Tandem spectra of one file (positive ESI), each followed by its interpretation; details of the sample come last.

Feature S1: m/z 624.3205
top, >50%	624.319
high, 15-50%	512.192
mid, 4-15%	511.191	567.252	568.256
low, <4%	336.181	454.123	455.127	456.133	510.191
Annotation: Best formula C34H38FN9O2 as [M+H]+; not identified further. It comes off at 4.7 min.
Assigned peaks: 624.319: C34H39FN9O2+ precursor | 568.256: C30H31FN9O2+ loss of C4H8 | 567.252: C30H30FN9O2+• | 512.192: C26H23FN9O2+ | 511.191: C26H22FN9O2+• | 510.191: C27H23FN8O2+• | 456.133: C22H15FN9O2+ | 455.127: C22H14FN9O2+•

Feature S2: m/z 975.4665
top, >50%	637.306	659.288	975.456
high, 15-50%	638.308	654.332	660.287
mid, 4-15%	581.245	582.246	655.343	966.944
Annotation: Unknown. It comes off at 2.6 min.

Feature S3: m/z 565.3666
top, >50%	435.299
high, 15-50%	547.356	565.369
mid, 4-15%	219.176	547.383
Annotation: Ion C31H53N2O5S+, likely [M+H]+ of C31H52N2O5S; structure open. Confidence 0.94. It comes off at 2.6 min.
Assigned peaks: 565.369: C31H53N2O5S+ precursor | 547.356: C31H51N2O4S+ loss of H2O | 435.299: C28H39N2O2+ | 219.176: C15H23O+

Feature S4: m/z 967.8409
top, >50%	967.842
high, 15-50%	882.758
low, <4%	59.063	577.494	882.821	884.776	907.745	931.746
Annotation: The ion is C61H111N2O6+. Another ion of the same compound would help confirm this. Confidence 0.97. It comes off at 10.5 min.
Assigned peaks: 967.842: C61H111N2O6+ precursor | 884.776: C56H102NO6+ loss of C5H9N | 882.821: C58H108NO4+ loss of C3H3NO2 | 882.758: C56H100NO6+ loss of C5H11N

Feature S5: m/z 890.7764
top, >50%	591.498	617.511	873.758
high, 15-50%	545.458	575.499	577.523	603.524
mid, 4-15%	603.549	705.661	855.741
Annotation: The ion is C55H104NO7+. Likely class: Glycerolipids. Confidence 0.99. It comes off at 9.6 min.
Assigned peaks: 873.758: C55H101O7+ loss of NH3 | 855.741: C55H99O6+ loss of H2O + NH3 | 617.511: C39H69O5+ | 603.524: C38H69NO4+• | 591.498: C37H67O5+ | 545.458: C35H61O4+

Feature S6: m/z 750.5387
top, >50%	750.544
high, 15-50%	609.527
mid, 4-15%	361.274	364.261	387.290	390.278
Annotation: Ion C43H77NO7P+, likely [M+H]+ of C43H76NO7P; structure open. Likely class: Glycerophospholipids. Confidence 0.98. It comes off at 6.7 min.
Assigned peaks: 750.544: C43H77NO7P+ precursor | 609.527: C41H69O3+ | 387.290: C25H39O3+ | 361.274: C23H37O3+

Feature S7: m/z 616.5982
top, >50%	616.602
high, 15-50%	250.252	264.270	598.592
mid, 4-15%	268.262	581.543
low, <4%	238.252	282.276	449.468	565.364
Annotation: Cer 41:2;O2, C41H79NO3, [M+H-H2O]+; ceramide by its class-specific fragments. It comes off at 8.2 min.
Assigned peaks: 616.602: C41H78NO2+ precursor | 598.592: C41H76NO+ loss of H2O | 449.468: C31H61O+ | 268.262: C17H34NO+ | 264.270: C18H34N+ | 250.252: C17H32N+ | 238.252: C16H32N+

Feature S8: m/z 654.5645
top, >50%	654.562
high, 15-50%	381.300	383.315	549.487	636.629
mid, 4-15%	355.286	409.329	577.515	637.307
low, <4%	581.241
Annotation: The ion is C39H76NO6+. Confidence 0.99. It comes off at 8.4 min.
Assigned peaks: 654.562: C39H76NO6+ precursor | 577.515: C37H69O4+ loss of C2H7NO2 | 549.487: C35H65O4+ | 409.329: C25H45O4+ | 383.315: C23H43O4+ | 381.300: C23H41O4+

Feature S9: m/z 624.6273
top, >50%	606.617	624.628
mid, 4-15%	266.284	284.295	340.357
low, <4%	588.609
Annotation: The ion is C40H82NO3+. Likely class: Sphingolipids. Confidence 1.00. It comes off at 8.0 min.
Assigned peaks: 624.628: C40H82NO3+ precursor | 606.617: C40H80NO2+ loss of H2O | 588.609: C40H78NO+ loss of 2 H2O | 340.357: C22H46NO+ | 284.295: C18H38NO+ | 266.284: C18H36N+

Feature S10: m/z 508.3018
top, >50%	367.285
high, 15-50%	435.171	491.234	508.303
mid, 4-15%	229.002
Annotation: The ion is C24H47NO8P+. Likely class: Glycerophospholipids. Confidence 0.97. It comes off at 1.8 min.
Assigned peaks: 508.303: C24H47NO8P+ precursor | 367.285: C22H39O4+

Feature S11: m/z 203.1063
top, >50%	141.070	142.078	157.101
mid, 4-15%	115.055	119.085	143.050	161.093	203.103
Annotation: The ion is C13H15O2+. Confidence 0.99. It comes off at 1.5 min.
Assigned peaks: 157.101: C12H13+ loss of CH2O2 | 143.050: C10H7O+ loss of C3H8O | 142.078: C11H10+• | 141.070: C11H9+ loss of C2H6O2 | 119.085: C9H11+ loss of C4H4O2 | 115.055: C9H7+ loss of C4H8O2

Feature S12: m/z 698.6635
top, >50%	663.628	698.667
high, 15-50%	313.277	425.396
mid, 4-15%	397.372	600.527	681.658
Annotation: The ion is C43H88NO5+. Likely class: Glycerolipids. Confidence 1.00. It comes off at 9.6 min.
Assigned peaks: 698.667: C43H88NO5+ precursor | 663.628: C43H83O4+ loss of H2O + NH3 | 425.396: C27H53O3+ | 313.277: C22H35N+•

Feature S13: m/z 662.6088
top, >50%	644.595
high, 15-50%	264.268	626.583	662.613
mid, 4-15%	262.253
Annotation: Formula only (level 4): ion C42H80NO4+; adduct uncertain. It comes off at 7.4 min.
Assigned peaks: 662.613: C42H80NO4+ precursor | 644.595: C42H78NO3+ loss of H2O | 626.583: C42H76NO2+ loss of 2 H2O | 264.268: C18H34N+ | 262.253: C18H32N+

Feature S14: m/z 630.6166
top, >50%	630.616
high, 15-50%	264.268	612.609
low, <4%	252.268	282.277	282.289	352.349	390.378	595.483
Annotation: Lipid: Cer 18:1;O2/24:1 (C42H81NO3, [M+H-H2O]+). It comes off at 9.6 min.
Assigned peaks: 630.616: C42H80NO2+ precursor | 612.609: C42H78NO+ loss of H2O | 282.277: C18H36NO+ | 264.268: C18H34N+ | 252.268: C17H34N+

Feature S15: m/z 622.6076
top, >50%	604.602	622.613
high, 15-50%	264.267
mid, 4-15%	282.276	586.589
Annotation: The ion is C40H80NO3+. Likely class: Sphingolipids. Confidence 1.00. It comes off at 7.9 min.
Assigned peaks: 622.613: C40H80NO3+ precursor | 604.602: C40H78NO2+ loss of H2O | 586.589: C40H76NO+ loss of 2 H2O | 264.267: C18H34N+

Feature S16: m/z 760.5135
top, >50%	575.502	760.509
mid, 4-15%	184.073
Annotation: The ion is C40H75NO10P+. Confidence 1.00. It comes off at 5.4 min.
Assigned peaks: 760.509: C40H75NO10P+ precursor | 575.502: C37H67O4+ | 184.073: C5H15NO4P+

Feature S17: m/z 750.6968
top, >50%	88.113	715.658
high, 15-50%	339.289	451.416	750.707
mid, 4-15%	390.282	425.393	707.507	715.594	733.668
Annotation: The ion is C47H92NO5+. Likely class: Glycerolipids. Confidence 1.00. It comes off at 9.7 min.
Assigned peaks: 733.668: C47H89O5+ loss of NH3 | 715.658: C47H87O4+ loss of H2O + NH3 | 451.416: C29H55O3+ | 339.289: C21H39O3+

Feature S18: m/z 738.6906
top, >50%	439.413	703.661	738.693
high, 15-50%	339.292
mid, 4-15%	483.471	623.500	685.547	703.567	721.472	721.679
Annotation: The ion is C46H92NO5+. Likely class: Glycerolipids. Confidence 1.00. It comes off at 9.8 min.
Assigned peaks: 738.693: C46H92NO5+ precursor | 703.661: C46H87O4+ loss of H2O + NH3 | 439.413: C28H55O3+ | 339.292: C24H37N+•

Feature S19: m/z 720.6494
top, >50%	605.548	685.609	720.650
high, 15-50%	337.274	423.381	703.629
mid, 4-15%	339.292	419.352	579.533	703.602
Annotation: Ion C45H86NO5+, likely [M+NH4]+ of C45H82O5; structure open. Confidence 0.95. It comes off at 9.0 min.
Assigned peaks: 720.650: C45H86NO5+ precursor | 685.609: C45H81O4+ loss of H2O + NH3 | 605.548: C39H73O4+ | 579.533: C37H71O4+ | 423.381: C27H51O3+ | 419.352: C27H47O3+ | 339.292: C24H37N+• | 337.274: C21H37O3+

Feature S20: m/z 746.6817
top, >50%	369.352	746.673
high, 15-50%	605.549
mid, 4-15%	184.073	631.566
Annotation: The ion is best explained as C51H88NO2+. It comes off at 11.1 min.
Assigned peaks: 746.673: C51H88NO2+ precursor | 605.549: C42H71NO+• | 369.352: C27H45+

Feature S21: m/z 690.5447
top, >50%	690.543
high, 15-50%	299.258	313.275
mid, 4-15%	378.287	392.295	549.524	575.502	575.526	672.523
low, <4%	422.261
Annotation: The ion is C38H77NO7P+. Likely class: Glycerophospholipids. Confidence 0.92. It comes off at 7.4 min.
Assigned peaks: 690.543: C38H77NO7P+ precursor | 575.502: C37H67O4+ | 549.524: C36H69O3+ | 313.275: C19H37O3+ | 299.258: C18H35O3+

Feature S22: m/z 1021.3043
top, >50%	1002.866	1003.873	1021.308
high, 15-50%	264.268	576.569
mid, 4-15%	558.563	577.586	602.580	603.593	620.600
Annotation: Unassigned. It comes off at 9.6 min.

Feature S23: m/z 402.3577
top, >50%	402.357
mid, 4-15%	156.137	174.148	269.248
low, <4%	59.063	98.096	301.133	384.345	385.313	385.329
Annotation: Ion C23H48NO4+, likely [M+H]+ of C23H47NO4; structure open. Confidence 0.90. It comes off at 3.1 min.
Assigned peaks: 402.357: C23H48NO4+ precursor | 385.329: C23H45O4+ loss of NH3 | 384.345: C23H46NO3+ loss of H2O | 269.248: C17H33O2+ | 174.148: C9H20NO2+ | 156.137: C9H18NO+ | 98.096: C6H12N+

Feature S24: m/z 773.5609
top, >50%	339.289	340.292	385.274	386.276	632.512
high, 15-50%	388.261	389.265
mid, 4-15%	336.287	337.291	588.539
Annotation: Not annotated. It comes off at 6.2 min.

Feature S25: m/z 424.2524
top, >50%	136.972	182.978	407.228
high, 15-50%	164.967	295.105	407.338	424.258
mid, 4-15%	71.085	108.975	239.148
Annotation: Ion C20H42NO4S2+, likely [M+NH4]+ of C20H38O4S2; structure open. Confidence 0.95. It comes off at 4.0 min.
Possible structures for C20H38O4S2 [M+NH4]+ (probability): CCCCC(CC)COC(=O)CSSCC(=O)OCC(CC)CCCC (29%) | CC(C)CCCCCOC(=O)CSSCC(=O)OCCCCCC(C)C (14%) | octyl 2-[(2-octoxy-2-oxoethyl)disulfanyl]acetate, CCCCCCCCOC(=O)CSSCC(=O)OCCCCCCCC (7%) | CCCCC(C)CCOC(=O)CSSCC(=O)OCCC(C)CCCC (4%) | CC(C)CCC(C)COC(=O)CSSCC(=O)OCC(C)CCC(C)C (3%) | something else (43%)
Assigned peaks: 424.258: C20H42NO4S2+ precursor | 407.228: C20H39O4S2+ loss of NH3 | 182.978: C4H7O4S2+ | 164.967: C4H5O3S2+ | 136.972: C3H5O2S2+ | 71.085: C5H11+

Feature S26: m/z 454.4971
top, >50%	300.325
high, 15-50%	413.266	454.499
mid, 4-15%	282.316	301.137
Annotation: The ion is C30H64NO+. Confidence 0.94. It comes off at 10.0 min.
Assigned peaks: 454.499: C30H64NO+ precursor | 300.325: C19H42NO+ | 282.316: C19H40N+

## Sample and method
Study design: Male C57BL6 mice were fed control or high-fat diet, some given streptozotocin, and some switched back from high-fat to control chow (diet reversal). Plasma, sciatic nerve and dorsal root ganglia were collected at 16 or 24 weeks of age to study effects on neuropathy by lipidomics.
This injection: run type: pooled QC
Data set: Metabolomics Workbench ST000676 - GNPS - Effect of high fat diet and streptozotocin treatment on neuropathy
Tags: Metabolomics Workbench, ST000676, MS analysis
